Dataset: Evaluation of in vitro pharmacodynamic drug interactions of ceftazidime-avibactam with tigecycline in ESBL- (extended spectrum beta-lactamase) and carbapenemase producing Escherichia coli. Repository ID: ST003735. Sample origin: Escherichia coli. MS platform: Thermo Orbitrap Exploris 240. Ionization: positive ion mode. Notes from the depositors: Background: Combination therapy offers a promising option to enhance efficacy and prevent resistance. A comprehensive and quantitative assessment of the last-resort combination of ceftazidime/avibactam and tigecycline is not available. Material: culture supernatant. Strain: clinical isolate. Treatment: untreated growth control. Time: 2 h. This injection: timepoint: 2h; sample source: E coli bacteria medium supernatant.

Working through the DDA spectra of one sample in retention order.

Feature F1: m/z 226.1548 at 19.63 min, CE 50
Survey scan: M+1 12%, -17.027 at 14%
70.0650[60] (C4H8N+); 125.0707[60] (C6H9N2O+); 151.0366[15]; 160.0711[14]; 209.1284[100] (C11H17N2O2+)
Result: Ion formula probably C11H20N3O2+.

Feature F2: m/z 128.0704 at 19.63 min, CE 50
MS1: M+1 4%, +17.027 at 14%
55.0542[37] (C4H7+); 69.0402[19]; 70.0650[52] (C4H8N+); 82.0650[100] (C5H8N+); 87.8711[17]; 100.0756[96] (C5H10NO+); 128.0711[49] (C6H10NO2+ precursor)
Result: Composition C6H10NO2+; not identified further.
Candidates for C6H9NO2 [M+H]+, with the chance of each: 5,6,7,7a-tetrahydro-3H-pyrrolo[1,2-c][1,3]oxazol-1-one, O=C1OCN2CCCC12 (21%) | not listed (79%)

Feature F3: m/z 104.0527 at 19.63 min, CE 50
56.0494[100] (C3H6N+); 57.0335[8]; 58.0651[7] (C3H8N+); 61.0105[64] (C2H5S+)
Result: Composition C4H10NS+; not identified further. Possibly formed in the source.

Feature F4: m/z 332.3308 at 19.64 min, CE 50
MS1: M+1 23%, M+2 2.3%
58.0650[37] (C3H8N+); 91.0541[100] (C7H7+); 240.2684[23] (C16H34N+); 332.3310[40] (C23H42N+ precursor)
Result: Composition C23H42N+; not identified further. Class: Benzene and substituted derivatives.

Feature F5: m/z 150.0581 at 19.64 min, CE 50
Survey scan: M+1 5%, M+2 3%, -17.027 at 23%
56.0494[100] (C3H6N+); 61.0105[79] (C2H5S+); 102.0551[21] (C4H8NO2+); 104.0530[38] (C4H10NS+); 133.0323[23] (C5H9O2S+)
Result: C5H11NO2S, seen as [M+H]+. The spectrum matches Methionine, CSCCC(N)C(=O)O (MSI level 2). Compound class: Carboxylic acids and derivatives.
